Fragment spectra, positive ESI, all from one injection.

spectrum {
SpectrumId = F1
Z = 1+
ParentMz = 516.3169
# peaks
m/z=301.2157 relInt=35 / m/z=273.2208 relInt=20 annotation=C19H29O+ / m/z=255.2106 relInt=100 annotation=C19H27+ / m/z=227.1792 relInt=17 annotation=C17H23+ / m/z=201.1634 relInt=9 annotation=C15H21+
m/z=199.1474 relInt=16 annotation=C15H19+ / m/z=173.1319 relInt=7 annotation=C13H17+ / m/z=161.1319 relInt=10 annotation=C12H17+ / m/z=159.1167 relInt=9 annotation=C12H15+ / m/z=147.1161 relInt=7 annotation=C11H15+
}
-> C26H46NO9+; most likely C26H42O9 as [M+NH4]+. No structure assigned. Observed at 11.0 min.

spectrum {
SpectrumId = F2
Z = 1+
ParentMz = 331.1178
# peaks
m/z=253.0859 relInt=100 annotation=C16H13O3+ (loss of C2H6O3) / m/z=238.0627 relInt=21 annotation=C15H10O3+• / m/z=225.0908 relInt=89 annotation=C15H13O2+ / m/z=221.0596 relInt=57 annotation=C15H9O2+ / m/z=213.0909 relInt=20 annotation=C14H13O2+
m/z=210.0671 relInt=28 annotation=C14H10O2+• / m/z=193.0644 relInt=33 annotation=C14H9O+ / m/z=165.0695 relInt=18 annotation=C13H9+ / m/z=161.0595 relInt=40 annotation=C10H9O2+ / m/z=137.0593 relInt=29 annotation=C8H9O2+
}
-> C18H19O6+; most likely C18H18O6 as [M+H]+. No structure assigned. Observed at 11.1 min.
Structure candidates for C18H18O6 [M+H]+, most likely first: Ficusal, COc1cc(C2Oc3c(OC)cc(C=O)cc3C2CO)ccc1O 0.34; COc1cc(O)cc(C2Oc3c(OC)cc(C=O)cc3C2CO)c1 0.05; 3,4-bis(4-hydroxy-3-methoxyphenyl)oxolan-2-one, COc1cc(C2COC(=O)C2c2ccc(O)c(OC)c2)ccc1O 0.05; not listed 0.56

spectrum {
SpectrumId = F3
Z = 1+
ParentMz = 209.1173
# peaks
m/z=149.0961 relInt=3 annotation=C10H13O+ (loss of C2H4O2) / m/z=135.0800 relInt=100 annotation=C9H11O+ (loss of C3H6O2) / m/z=121.1006 relInt=2 / m/z=121.0647 relInt=2 annotation=C8H9O+ (loss of C4H8O2) / m/z=107.0855 relInt=3 annotation=C8H11+
m/z=107.0487 relInt=69 annotation=C7H7O+ / m/z=106.0408 relInt=2 / m/z=95.0487 relInt=12 annotation=C6H7O+ / m/z=91.0541 relInt=2 annotation=C7H7+
}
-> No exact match. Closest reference: Methyl jasmonate, CCC=CCC1C(=O)CCC1CC(=O)OC ([M+H-H2O]+ 207.1380), shifted by +1.9793 (+O -CH2). That gives C12H17O3+. Treat the relationship as a lead only. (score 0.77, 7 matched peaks). Observed at 11.0 min.

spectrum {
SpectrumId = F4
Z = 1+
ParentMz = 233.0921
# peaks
m/z=191.1423 relInt=7 / m/z=188.0706 relInt=8 annotation=C11H10NO2+ (loss of CH3NO) / m/z=172.0753 relInt=12 annotation=C11H10NO+ (loss of CH3NO2) / m/z=147.0550 relInt=69 annotation=C8H7N2O+ (loss of C4H6O2) / m/z=145.0644 relInt=19 annotation=C10H9O+ (loss of C2H4N2O2)
m/z=129.0698 relInt=11 annotation=C10H9+ / m/z=121.0283 relInt=8 annotation=C7H5O2+ / m/z=120.0441 relInt=42 annotation=C7H6NO+ / m/z=95.0489 relInt=16 annotation=C6H7O+ / m/z=87.0437 relInt=100 annotation=C4H7O2+
}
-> C12H13N2O3+; most likely C12H12N2O3 as [M+H]+. No structure assigned. Observed at 11.1 min.
Structure candidates for C12H12N2O3 [M+H]+, most likely first: Oxabetrinil, N#CC(=NOCC1OCCO1)c1ccccc1 0.27; not listed 0.73

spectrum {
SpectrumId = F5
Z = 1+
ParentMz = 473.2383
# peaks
m/z=211.1693 relInt=30 annotation=C13H23O2+ / m/z=193.1588 relInt=87 annotation=C13H21O+ / m/z=175.1482 relInt=71 annotation=C13H19+ / m/z=151.1482 relInt=20 annotation=C11H19+ / m/z=137.0961 relInt=28 annotation=C9H13O+
m/z=135.1168 relInt=100 annotation=C10H15+ / m/z=133.1012 relInt=19 annotation=C10H13+ / m/z=119.0855 relInt=29 annotation=C9H11+ / m/z=109.1011 relInt=77 annotation=C8H13+ / m/z=95.0854 relInt=18 annotation=C7H11+
}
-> The ion is C23H37O10+. Observed at 11.2 min.

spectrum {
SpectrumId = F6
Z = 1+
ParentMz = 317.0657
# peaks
m/z=317.0659 relInt=95 annotation=C16H13O7+ (precursor) / m/z=302.0422 relInt=100 annotation=C15H10O7+• / m/z=274.0475 relInt=16 / m/z=198.1848 relInt=11 / m/z=151.0387 relInt=15 annotation=C8H7O3+
m/z=124.9588 relInt=3
}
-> The ion is C16H13O7+. Observed at 11.2 min.

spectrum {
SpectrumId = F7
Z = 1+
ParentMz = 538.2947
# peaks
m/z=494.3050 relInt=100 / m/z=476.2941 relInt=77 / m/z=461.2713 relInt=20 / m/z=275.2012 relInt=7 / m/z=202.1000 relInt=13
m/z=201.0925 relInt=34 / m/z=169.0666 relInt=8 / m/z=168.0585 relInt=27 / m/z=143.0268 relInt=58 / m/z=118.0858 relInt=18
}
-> Unknown. Observed at 11.1 min.

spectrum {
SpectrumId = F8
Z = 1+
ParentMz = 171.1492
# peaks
m/z=171.1485 relInt=14 annotation=C9H19N2O+ (precursor) / m/z=124.8625 relInt=5 / m/z=89.0705 relInt=100 annotation=C3H9N2O+ (loss of C6H10) / m/z=83.0852 relInt=85 annotation=C6H11+ (loss of C3H8N2O)
}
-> C9H19N2O+; most likely C9H18N2O as [M+H]+. No structure assigned. Observed at 10.9 min.

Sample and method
Species: Sorghum bicolor
Mass spectrometer: Orbitrap Fusion
Preparation in this study: Roots ground under dry ice, methanol-chloroform-water extraction, polar phase concentrated 5x; Acquity HSS T3 UPLC, water/acetonitrile with formic acid, Orbitrap Fusion, positive ESI, data-dependent HCD MS2.
Method: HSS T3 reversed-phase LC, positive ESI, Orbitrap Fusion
Strain: accession PI29
Material: root
Dataset: Sorghum Root Metabolomics
Tags: Sorghum, root, plant
